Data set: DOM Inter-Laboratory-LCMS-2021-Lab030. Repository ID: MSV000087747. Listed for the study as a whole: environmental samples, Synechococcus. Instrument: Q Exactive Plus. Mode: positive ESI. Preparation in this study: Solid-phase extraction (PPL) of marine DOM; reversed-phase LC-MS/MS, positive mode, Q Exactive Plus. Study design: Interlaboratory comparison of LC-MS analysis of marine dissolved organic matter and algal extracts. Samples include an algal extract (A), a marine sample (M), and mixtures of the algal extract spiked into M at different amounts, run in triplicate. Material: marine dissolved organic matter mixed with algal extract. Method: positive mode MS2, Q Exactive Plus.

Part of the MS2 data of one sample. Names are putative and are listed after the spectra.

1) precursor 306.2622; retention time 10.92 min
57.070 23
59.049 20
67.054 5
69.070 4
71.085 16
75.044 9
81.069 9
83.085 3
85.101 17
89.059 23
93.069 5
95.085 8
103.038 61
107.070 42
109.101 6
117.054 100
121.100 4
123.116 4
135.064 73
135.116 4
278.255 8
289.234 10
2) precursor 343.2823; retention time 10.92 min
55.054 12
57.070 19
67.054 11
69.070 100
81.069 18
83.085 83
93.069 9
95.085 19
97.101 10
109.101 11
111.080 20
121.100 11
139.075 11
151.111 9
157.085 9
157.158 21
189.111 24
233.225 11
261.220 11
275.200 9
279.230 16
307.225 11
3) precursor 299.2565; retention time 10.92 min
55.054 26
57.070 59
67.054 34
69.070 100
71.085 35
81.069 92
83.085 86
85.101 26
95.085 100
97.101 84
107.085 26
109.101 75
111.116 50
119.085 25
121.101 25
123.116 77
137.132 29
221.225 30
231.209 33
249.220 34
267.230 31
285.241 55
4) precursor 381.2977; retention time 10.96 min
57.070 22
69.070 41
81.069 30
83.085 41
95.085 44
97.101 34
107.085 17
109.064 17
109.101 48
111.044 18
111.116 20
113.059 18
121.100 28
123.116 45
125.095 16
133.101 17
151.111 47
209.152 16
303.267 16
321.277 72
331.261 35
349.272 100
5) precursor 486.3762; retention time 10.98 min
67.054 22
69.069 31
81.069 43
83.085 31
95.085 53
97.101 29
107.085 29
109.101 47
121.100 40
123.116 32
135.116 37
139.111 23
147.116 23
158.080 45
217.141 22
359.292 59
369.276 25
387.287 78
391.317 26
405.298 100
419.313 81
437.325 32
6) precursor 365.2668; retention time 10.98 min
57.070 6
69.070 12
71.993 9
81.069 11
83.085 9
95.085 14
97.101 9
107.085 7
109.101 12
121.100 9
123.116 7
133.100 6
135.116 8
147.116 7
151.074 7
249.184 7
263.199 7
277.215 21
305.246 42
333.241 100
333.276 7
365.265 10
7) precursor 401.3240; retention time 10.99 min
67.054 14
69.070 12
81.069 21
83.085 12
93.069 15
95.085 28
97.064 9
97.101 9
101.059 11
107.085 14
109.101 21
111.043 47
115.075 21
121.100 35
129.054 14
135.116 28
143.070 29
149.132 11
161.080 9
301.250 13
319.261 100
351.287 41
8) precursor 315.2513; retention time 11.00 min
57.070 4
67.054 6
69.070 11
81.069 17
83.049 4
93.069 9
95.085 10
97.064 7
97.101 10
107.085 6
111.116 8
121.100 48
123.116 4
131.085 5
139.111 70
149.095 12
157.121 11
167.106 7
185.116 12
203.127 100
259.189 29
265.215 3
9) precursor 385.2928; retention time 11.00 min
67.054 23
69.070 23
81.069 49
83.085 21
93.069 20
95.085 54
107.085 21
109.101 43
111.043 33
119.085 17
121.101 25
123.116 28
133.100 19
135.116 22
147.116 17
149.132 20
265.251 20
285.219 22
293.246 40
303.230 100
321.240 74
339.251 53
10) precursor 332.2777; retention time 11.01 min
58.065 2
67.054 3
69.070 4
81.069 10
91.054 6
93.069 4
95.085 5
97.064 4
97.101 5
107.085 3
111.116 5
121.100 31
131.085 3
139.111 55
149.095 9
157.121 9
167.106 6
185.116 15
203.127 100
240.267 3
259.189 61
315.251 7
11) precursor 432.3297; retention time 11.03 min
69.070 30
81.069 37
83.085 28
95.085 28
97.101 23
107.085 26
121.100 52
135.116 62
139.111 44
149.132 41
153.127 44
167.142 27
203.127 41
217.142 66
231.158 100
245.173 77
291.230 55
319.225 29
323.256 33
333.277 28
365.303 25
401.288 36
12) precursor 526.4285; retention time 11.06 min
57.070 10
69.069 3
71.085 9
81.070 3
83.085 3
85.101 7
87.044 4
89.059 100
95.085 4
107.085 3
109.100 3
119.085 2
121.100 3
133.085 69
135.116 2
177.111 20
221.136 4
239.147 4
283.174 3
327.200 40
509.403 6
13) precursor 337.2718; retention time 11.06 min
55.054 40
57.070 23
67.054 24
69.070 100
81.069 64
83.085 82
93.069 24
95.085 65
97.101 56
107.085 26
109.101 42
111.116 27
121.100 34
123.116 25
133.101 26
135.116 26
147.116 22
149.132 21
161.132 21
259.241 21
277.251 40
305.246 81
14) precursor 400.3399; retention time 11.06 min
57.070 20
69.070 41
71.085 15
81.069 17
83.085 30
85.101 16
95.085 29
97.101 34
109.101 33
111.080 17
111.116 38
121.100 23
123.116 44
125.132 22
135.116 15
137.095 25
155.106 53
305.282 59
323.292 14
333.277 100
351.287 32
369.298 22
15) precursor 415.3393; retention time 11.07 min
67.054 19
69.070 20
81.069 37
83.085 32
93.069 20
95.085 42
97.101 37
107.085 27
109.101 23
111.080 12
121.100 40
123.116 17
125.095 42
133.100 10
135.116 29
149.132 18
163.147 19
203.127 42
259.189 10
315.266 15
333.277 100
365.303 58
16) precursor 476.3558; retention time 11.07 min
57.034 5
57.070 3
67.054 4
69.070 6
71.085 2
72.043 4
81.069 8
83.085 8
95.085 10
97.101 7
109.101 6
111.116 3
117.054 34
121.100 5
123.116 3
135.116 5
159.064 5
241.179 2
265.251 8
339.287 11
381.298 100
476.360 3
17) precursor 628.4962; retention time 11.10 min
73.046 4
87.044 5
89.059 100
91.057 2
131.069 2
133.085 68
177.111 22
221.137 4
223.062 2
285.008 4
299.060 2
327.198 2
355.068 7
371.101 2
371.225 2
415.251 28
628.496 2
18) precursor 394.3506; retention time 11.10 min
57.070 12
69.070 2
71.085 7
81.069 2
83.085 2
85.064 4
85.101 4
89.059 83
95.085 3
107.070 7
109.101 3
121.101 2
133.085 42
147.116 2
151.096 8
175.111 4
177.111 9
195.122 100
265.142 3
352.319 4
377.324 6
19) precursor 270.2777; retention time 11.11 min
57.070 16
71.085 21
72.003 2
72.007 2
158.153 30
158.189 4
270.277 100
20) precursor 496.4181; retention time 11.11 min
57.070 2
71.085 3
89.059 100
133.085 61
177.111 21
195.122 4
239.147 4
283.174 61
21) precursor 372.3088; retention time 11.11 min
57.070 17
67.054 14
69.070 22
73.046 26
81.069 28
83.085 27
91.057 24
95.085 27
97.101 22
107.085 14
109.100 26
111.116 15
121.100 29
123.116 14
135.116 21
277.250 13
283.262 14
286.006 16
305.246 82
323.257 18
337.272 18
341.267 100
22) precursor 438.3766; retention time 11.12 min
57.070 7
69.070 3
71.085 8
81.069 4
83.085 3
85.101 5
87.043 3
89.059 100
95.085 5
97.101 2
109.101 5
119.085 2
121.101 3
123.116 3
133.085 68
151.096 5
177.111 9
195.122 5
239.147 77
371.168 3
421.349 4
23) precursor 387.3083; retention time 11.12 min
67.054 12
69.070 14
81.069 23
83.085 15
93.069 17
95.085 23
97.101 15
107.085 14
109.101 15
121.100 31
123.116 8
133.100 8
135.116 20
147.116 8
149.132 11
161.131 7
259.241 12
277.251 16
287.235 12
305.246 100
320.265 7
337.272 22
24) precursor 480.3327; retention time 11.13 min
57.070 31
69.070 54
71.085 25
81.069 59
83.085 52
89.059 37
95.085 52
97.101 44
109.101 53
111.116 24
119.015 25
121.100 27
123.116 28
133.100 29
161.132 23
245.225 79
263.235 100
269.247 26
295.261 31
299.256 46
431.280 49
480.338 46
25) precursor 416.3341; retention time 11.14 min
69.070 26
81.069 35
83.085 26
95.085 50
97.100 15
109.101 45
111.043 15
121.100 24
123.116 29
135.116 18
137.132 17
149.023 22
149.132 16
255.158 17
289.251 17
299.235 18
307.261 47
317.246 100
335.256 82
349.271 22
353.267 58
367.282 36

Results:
1 (306.2622): Likely formula C16H32O4 ([M+NH4]+, ion C16H36NO4+).
Peaks:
m/z 57.070 C4H9+
m/z 59.049 C3H7O+
m/z 67.054 C5H7+
m/z 69.070 C5H9+
m/z 71.085 C5H11+
m/z 75.044 C3H7O2+
m/z 81.069 C6H9+
m/z 85.101 C6H13+
m/z 93.069 C7H9+
m/z 95.085 C7H11+
m/z 103.038 C4H7O3+
m/z 107.070 C4H11O3+
m/z 109.101 C8H13+
m/z 117.054 C5H9O3+
m/z 121.100 C9H13+
m/z 123.116 C9H15+
m/z 135.064 C5H11O4+
2 (343.2823): Likely formula C20H38O4 ([M+H]+, ion C20H39O4+).
Peaks:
m/z 55.054 C4H7+
m/z 57.070 C4H9+
m/z 67.054 C5H7+
m/z 69.070 C5H9+
m/z 81.069 C6H9+
m/z 83.085 C6H11+
m/z 93.069 C7H9+
m/z 95.085 C7H11+
m/z 97.101 C7H13+
m/z 109.101 C8H13+
m/z 111.080 C7H11O+
m/z 121.100 C9H13+
m/z 139.075 C8H11O2+
m/z 151.111 C10H15O+
m/z 157.085 C8H13O3+
m/z 157.158 C10H21O+
m/z 189.111 C9H17O4+
m/z 233.225 C17H29+
m/z 261.220 C18H29O+
m/z 279.230 C18H31O2+
3 (299.2565): Ion formula C18H35O3+; adduct and structure open.
Peaks:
m/z 55.054 C4H7+
m/z 57.070 C4H9+
m/z 67.054 C5H7+
m/z 69.070 C5H9+
m/z 71.085 C5H11+
m/z 81.069 C6H9+
m/z 83.085 C6H11+
m/z 85.101 C6H13+
m/z 95.085 C7H11+
m/z 97.101 C7H13+
m/z 107.085 C8H11+
m/z 109.101 C8H13+
m/z 111.116 C8H15+
m/z 119.085 C9H11+
m/z 121.101 C9H13+
m/z 123.116 C9H15+
m/z 137.132 C10H17+
m/z 221.225 C16H29+
m/z 231.209 C17H27+
m/z 249.220 C17H29O+
m/z 267.230 C17H31O2+
m/z 285.241 C17H33O3+
4 (381.2977): Ion formula C23H41O4+; adduct and structure open.
Peaks:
m/z 57.070 C4H9+
m/z 69.070 C5H9+
m/z 81.069 C6H9+
m/z 83.085 C6H11+
m/z 95.085 C7H11+
m/z 97.101 C7H13+
m/z 107.085 C8H11+
m/z 109.064 C7H9O+
m/z 109.101 C8H13+
m/z 111.044 C6H7O2+
m/z 111.116 C8H15+
m/z 113.059 C6H9O2+
m/z 121.100 C9H13+
m/z 123.116 C9H15+
m/z 125.095 C8H13O+
m/z 133.101 C10H13+
m/z 151.111 C10H15O+
m/z 209.152 C13H21O2+
m/z 303.267 C21H35O+
m/z 321.277 C21H37O2+
m/z 331.261 C22H35O2+
m/z 349.272 C22H37O3+
5 (486.3762): Ion formula C27H52NO6+; adduct and structure open.
Peaks:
m/z 67.054 C5H7+
m/z 69.069 C5H9+
m/z 81.069 C6H9+
m/z 83.085 C6H11+
m/z 95.085 C7H11+
m/z 97.101 C7H13+
m/z 107.085 C8H11+
m/z 109.101 C8H13+
m/z 121.100 C9H13+
m/z 123.116 C9H15+
m/z 135.116 C10H15+
m/z 139.111 C9H15O+
m/z 147.116 C11H15+
m/z 158.080 C7H12NO3+
m/z 217.141 C11H21O4+
m/z 359.292 C24H39O2+
m/z 369.276 C25H37O2+
m/z 387.287 C25H39O3+
m/z 405.298 C25H41O4+
m/z 419.313 C26H43O4+
m/z 437.325 C26H45O5+
6 (365.2668): Ion formula C22H37O4+; adduct and structure open.
Peaks:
m/z 57.070 C4H9+
m/z 69.070 C5H9+
m/z 81.069 C6H9+
m/z 83.085 C6H11+
m/z 95.085 C7H11+
m/z 97.101 C7H13+
m/z 107.085 C8H11+
m/z 109.101 C8H13+
m/z 121.100 C9H13+
m/z 123.116 C9H15+
m/z 133.100 C10H13+
m/z 135.116 C10H15+
m/z 147.116 C11H15+
m/z 151.074 C9H11O2+
m/z 249.184 C16H25O2+
m/z 263.199 C17H27O2+
m/z 277.215 C18H29O2+
m/z 305.246 C20H33O2+
m/z 333.241 C21H33O3+
m/z 365.265 precursor
7 (401.3240): Likely formula C23H44O5 ([M+H]+, ion C23H45O5+).
Peaks:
m/z 67.054 C5H7+
m/z 69.070 C5H9+
m/z 81.069 C6H9+
m/z 83.085 C6H11+
m/z 93.069 C7H9+
m/z 95.085 C7H11+
m/z 97.064 C6H9O+
m/z 97.101 C7H13+
m/z 101.059 C5H9O2+
m/z 107.085 C8H11+
m/z 109.101 C8H13+
m/z 111.043 C6H7O2+
m/z 115.075 C6H11O2+
m/z 121.100 C9H13+
m/z 129.054 C6H9O3+
m/z 135.116 C10H15+
m/z 143.070 C7H11O3+
m/z 149.132 C11H17+
m/z 161.080 C7H13O4+
m/z 301.250 C21H33O+
m/z 319.261 C21H35O2+
m/z 351.287 C22H39O3+
8 (315.2513): Level 2: Dibutyl sebacate | C18H34O4 | [M+H]+ | CCCCOC(=O)CCCCCCCCC(=O)OCCCC.
Peaks:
m/z 57.070 C4H9+ from *CCCC
m/z 67.054 C5H7+
m/z 69.070 C5H9+
m/z 81.069 C6H9+
m/z 83.049 C5H7O+
m/z 93.069 C7H9+
m/z 95.085 C7H11+
m/z 97.064 C6H9O+
m/z 97.101 C7H13+
m/z 107.085 C8H11+
m/z 111.116 C8H15+
m/z 121.100 C9H13+
m/z 131.085 C10H11+
m/z 139.111 C9H15O+
m/z 149.095 C10H13O+
m/z 157.121 C9H17O2+ from *CCCCC(=O)OCCCC
m/z 167.106 C10H15O2+
m/z 185.116 C10H17O3+
m/z 203.127 C10H19O4+
m/z 259.189 C14H27O4+ from *OC(=O)CCCCCCCCC(=O)OCCCC
9 (385.2928): Ion formula C22H41O5+; adduct and structure open.
Peaks:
m/z 67.054 C5H7+
m/z 69.070 C5H9+
m/z 81.069 C6H9+
m/z 83.085 C6H11+
m/z 93.069 C7H9+
m/z 95.085 C7H11+
m/z 107.085 C8H11+
m/z 109.101 C8H13+
m/z 111.043 C6H7O2+
m/z 119.085 C9H11+
m/z 121.101 C9H13+
m/z 123.116 C9H15+
m/z 133.100 C10H13+
m/z 135.116 C10H15+
m/z 147.116 C11H15+
m/z 149.132 C11H17+
m/z 265.251 C18H33O+
m/z 285.219 C20H29O+
m/z 293.246 C19H33O2+
m/z 303.230 C20H31O2+
m/z 321.240 C20H33O3+
m/z 339.251 C20H35O4+
10 (332.2777): Best structure, with high confidence: Dibutyl sebacate, CCCCOC(=O)CCCCCCCCC(=O)OCCCC (C18H34O4, [M+NH4]+).
Peaks:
m/z 69.070 C5H9+
m/z 81.069 C6H9+
m/z 91.054 C7H7+
m/z 95.085 C7H11+
m/z 97.101 C7H13+
m/z 111.116 C8H15+
m/z 121.100 C9H13+
m/z 139.111 C9H15O+
m/z 149.095 C10H13O+
m/z 157.121 C9H17O2+ from *CCCCC(=O)OCCCC
m/z 167.106 C10H15O2+
m/z 203.127 C10H19O4+
m/z 259.189 C14H27O4+ from *OC(=O)CCCCCCCCC(=O)OCCCC
m/z 315.251 C18H35O4+
Chance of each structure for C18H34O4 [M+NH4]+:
Dibutyl sebacate, CCCCOC(=O)CCCCCCCCC(=O)OCCCC: 0.94
none of these: 0.06
11 (432.3297): Likely formula C23H42O6 ([M+NH4]+, ion C23H46NO6+).
Peaks:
m/z 69.070 C5H9+
m/z 81.069 C6H9+
m/z 83.085 C6H11+
m/z 95.085 C7H11+
m/z 97.101 C7H13+
m/z 107.085 C8H11+
m/z 121.100 C9H13+
m/z 135.116 C10H15+
m/z 139.111 C9H15O+
m/z 149.132 C11H17+
m/z 153.127 C10H17O+
m/z 167.142 C11H19O+
m/z 203.127 C10H19O4+
m/z 217.142 C11H21O4+
m/z 231.158 C12H23O4+
m/z 245.173 C13H25O4+
m/z 319.225 C20H31O3+
m/z 323.256 C20H35O3+
m/z 333.277 C22H37O2+
m/z 401.288 C22H41O6+
12 (526.4285): Likely formula C27H56O8 ([M+NH4]+, ion C27H60NO8+). Likely class: Organooxygen compounds.
Peaks:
m/z 57.070 C4H9+
m/z 71.085 C5H11+
m/z 85.101 C6H13+
m/z 95.085 C7H11+
m/z 327.200 C14H31O8+
m/z 509.403 C27H57O8+
Chance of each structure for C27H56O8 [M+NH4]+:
CCCCCCCCCCCCCOCCOCCOCCOCCOCCOCCOCCO: 0.19
CCCCCCCCCCCC(C)OCCOCCOCCOCCOCCOCCOCCO (in silico): 0.10
none of these: 0.71
13 (337.2718): Ion formula C21H37O3+; adduct and structure open.
Peaks:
m/z 55.054 C4H7+
m/z 57.070 C4H9+
m/z 67.054 C5H7+
m/z 69.070 C5H9+
m/z 81.069 C6H9+
m/z 83.085 C6H11+
m/z 93.069 C7H9+
m/z 95.085 C7H11+
m/z 97.101 C7H13+
m/z 107.085 C8H11+
m/z 109.101 C8H13+
m/z 111.116 C8H15+
m/z 121.100 C9H13+
m/z 123.116 C9H15+
m/z 133.101 C10H13+
m/z 135.116 C10H15+
m/z 147.116 C11H15+
m/z 149.132 C11H17+
m/z 161.132 C12H17+
m/z 259.241 C19H31+
m/z 277.251 C19H33O+
m/z 305.246 C20H33O2+
14 (400.3399): Ion formula C23H46NO4+; adduct and structure open.
Peaks:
m/z 57.070 C4H9+
m/z 69.070 C5H9+
m/z 71.085 C5H11+
m/z 81.069 C6H9+
m/z 83.085 C6H11+
m/z 85.101 C6H13+
m/z 95.085 C7H11+
m/z 97.101 C7H13+
m/z 109.101 C8H13+
m/z 111.080 C7H11O+
m/z 111.116 C8H15+
m/z 121.100 C9H13+
m/z 123.116 C9H15+
m/z 125.132 C9H17+
m/z 135.116 C10H15+
m/z 137.095 C9H13O+
m/z 155.106 C9H15O2+
m/z 305.282 C21H37O+
m/z 323.292 C21H39O2+
m/z 333.277 C22H37O2+
m/z 351.287 C22H39O3+
m/z 369.298 C22H41O4+
15 (415.3393): Likely formula C24H46O5 ([M+H]+, ion C24H47O5+).
Peaks:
m/z 67.054 C5H7+
m/z 69.070 C5H9+
m/z 81.069 C6H9+
m/z 83.085 C6H11+
m/z 93.069 C7H9+
m/z 95.085 C7H11+
m/z 97.101 C7H13+
m/z 107.085 C8H11+
m/z 109.101 C8H13+
m/z 111.080 C7H11O+
m/z 121.100 C9H13+
m/z 123.116 C9H15+
m/z 125.095 C8H13O+
m/z 133.100 C10H13+
m/z 135.116 C10H15+
m/z 149.132 C11H17+
m/z 163.147 C12H19+
m/z 203.127 C10H19O4+
m/z 259.189 C14H27O4+
m/z 315.266 C22H35O+
m/z 333.277 C22H37O2+
m/z 365.303 C23H41O3+
16 (476.3558): Likely formula C25H46O7 ([M+NH4]+, ion C25H50NO7+).
Peaks:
m/z 57.034 C3H5O+
m/z 67.054 C5H7+
m/z 69.070 C5H9+
m/z 81.069 C6H9+
m/z 83.085 C6H11+
m/z 95.085 C7H11+
m/z 97.101 C7H13+
m/z 109.101 C8H13+
m/z 117.054 C5H9O3+
m/z 121.100 C9H13+
m/z 135.116 C10H15+
m/z 159.064 C7H11O4+
m/z 265.251 C18H33O+
m/z 339.287 C21H39O3+
m/z 381.298 C23H41O4+
m/z 476.360 precursor
Chance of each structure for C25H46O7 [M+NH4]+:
CCCCCCCCCCCCCCCC(CC(=O)OC(CO)COC(C)=O)OC(C)=O: 0.09
none of these: 0.91
17 (628.4962): Likely formula C32H66O10 ([M+NH4]+, ion C32H70NO10+). Likely class: Organooxygen compounds.
Peaks:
m/z 87.044 C4H7O2+
m/z 89.059 C4H9O2+
m/z 133.085 C6H13O3+
m/z 177.111 C8H17O4+
m/z 415.251 C18H39O10+
m/z 628.496 precursor
Chance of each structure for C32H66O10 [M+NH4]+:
CCCCCCCCCCCCCCOCCOCCOCCOCCOCCOCCOCCOCCOCCO: 0.50
none of these: 0.50
18 (394.3506): Likely formula C21H44O5 ([M+NH4]+, ion C21H48NO5+).
Peaks:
m/z 57.070 C4H9+
m/z 71.085 C5H11+
m/z 85.101 C6H13+
m/z 107.070 C4H11O3+
m/z 151.096 C6H15O4+
m/z 195.122 C8H19O5+
m/z 377.324 C21H45O5+
Chance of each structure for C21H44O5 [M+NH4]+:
2-[2-[2-(2-tridecoxyethoxy)ethoxy]ethoxy]ethanol, CCCCCCCCCCCCCOCCOCCOCCOCCO: 0.30
2-[2-[2-[2-(11-methyldodecoxy)ethoxy]ethoxy]ethoxy]ethanol, CC(C)CCCCCCCCCCOCCOCCOCCOCCO: 0.05
none of these: 0.65
19 (270.2777): Likely formula C17H35NO ([M+H]+, ion C17H36NO+).
Peaks:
m/z 57.070 C4H9+
m/z 71.085 C5H11+
m/z 158.153 C9H20NO+
m/z 158.189 C10H24N+
m/z 270.277 precursor
Chance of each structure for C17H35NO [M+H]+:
N,N-bis(2-ethylhexyl)formamide, CCCCC(CC)CN(C=O)CC(CC)CCCC: 0.28
N,N-dioctylformamide, CCCCCCCCN(C=O)CCCCCCCC: 0.06
N-octylnonanamide, CCCCCCCCNC(=O)CCCCCCCC: 0.04
none of these: 0.62
20 (496.4181): Likely formula C26H54O7 ([M+NH4]+, ion C26H58NO7+).
Peaks:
m/z 195.122 C8H19O5+
m/z 239.147 C10H23O6+
m/z 283.174 C12H27O7+
Chance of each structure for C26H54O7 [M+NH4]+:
3,6,9,12,15,18-Hexaoxadotriacontan-1-ol, CCCCCCCCCCCCCCOCCOCCOCCOCCOCCOCCO: 0.30
CCCCCCCCCCCCC(C)OCCOCCOCCOCCOCCOCCO (in silico): 0.07
none of these: 0.63
21 (372.3088): Likely formula C21H38O4 ([M+NH4]+, ion C21H42NO4+).
Peaks:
m/z 57.070 C4H9+
m/z 67.054 C5H7+
m/z 69.070 C5H9+
m/z 81.069 C6H9+
m/z 83.085 C6H11+
m/z 95.085 C7H11+
m/z 97.101 C7H13+
m/z 107.085 C8H11+
m/z 109.100 C8H13+
m/z 111.116 C8H15+
m/z 121.100 C9H13+
m/z 123.116 C9H15+
m/z 135.116 C10H15+
m/z 277.250 C19H33O+
m/z 283.262 C18H35O2+
m/z 305.246 C20H33O2+
m/z 323.257 C20H35O3+
m/z 337.272 C21H37O3+
m/z 341.267 C20H37O4+
22 (438.3766): Likely formula C23H48O6 ([M+NH4]+, ion C23H52NO6+).
Peaks:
m/z 57.070 C4H9+
m/z 71.085 C5H11+
m/z 85.101 C6H13+
m/z 95.085 C7H11+
m/z 109.101 C8H13+
m/z 151.096 C6H15O4+
m/z 195.122 C8H19O5+
m/z 239.147 C10H23O6+
m/z 421.349 C23H49O6+
Chance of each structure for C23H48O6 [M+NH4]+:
2-[2-[2-[2-(2-tridecoxyethoxy)ethoxy]ethoxy]ethoxy]ethanol, CCCCCCCCCCCCCOCCOCCOCCOCCOCCO: 0.22
CCCCCCCCCCCC(C)OCCOCCOCCOCCOCCO (in silico): 0.05
none of these: 0.73
23 (387.3083): Likely formula C22H42O5 ([M+H]+, ion C22H43O5+).
Peaks:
m/z 67.054 C5H7+
m/z 69.070 C5H9+
m/z 81.069 C6H9+
m/z 83.085 C6H11+
m/z 93.069 C7H9+
m/z 95.085 C7H11+
m/z 97.101 C7H13+
m/z 107.085 C8H11+
m/z 109.101 C8H13+
m/z 121.100 C9H13+
m/z 123.116 C9H15+
m/z 133.100 C10H13+
m/z 135.116 C10H15+
m/z 147.116 C11H15+
m/z 149.132 C11H17+
m/z 161.131 C12H17+
m/z 259.241 C19H31+
m/z 277.251 C19H33O+
m/z 287.235 C20H31O+
m/z 305.246 C20H33O2+
m/z 337.272 C21H37O3+
24 (480.3327): Likely formula C24H46O6S ([M+NH4]+, ion C24H50NO6S+).
Peaks:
m/z 57.070 C4H9+
m/z 69.070 C5H9+
m/z 71.085 C5H11+
m/z 81.069 C6H9+
m/z 83.085 C6H11+
m/z 95.085 C7H11+
m/z 97.101 C7H13+
m/z 109.101 C8H13+
m/z 111.116 C8H15+
m/z 119.015 C4H7O2S+
m/z 121.100 C9H13+
m/z 123.116 C9H15+
m/z 133.100 C10H13+
m/z 161.132 C12H17+
m/z 245.225 C18H29+
m/z 263.235 C18H31O+
m/z 269.247 C17H33O2+
m/z 295.261 C19H35O2+
m/z 299.256 C18H35O3+
m/z 431.280 C23H43O5S+
m/z 480.338 precursor
25 (416.3341): Likely formula C23H42O5 ([M+NH4]+, ion C23H46NO5+).
Peaks:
m/z 69.070 C5H9+
m/z 81.069 C6H9+
m/z 83.085 C6H11+
m/z 95.085 C7H11+
m/z 97.100 C7H13+
m/z 109.101 C8H13+
m/z 111.043 C6H7O2+
m/z 121.100 C9H13+
m/z 123.116 C9H15+
m/z 135.116 C10H15+
m/z 137.132 C10H17+
m/z 149.132 C11H17+
m/z 289.251 C20H33O+
m/z 299.235 C21H31O+
m/z 307.261 C20H35O2+
m/z 317.246 C21H33O2+
m/z 335.256 C21H35O3+
m/z 349.271 C22H37O3+
m/z 353.267 C21H37O4+
m/z 367.282 C22H39O4+
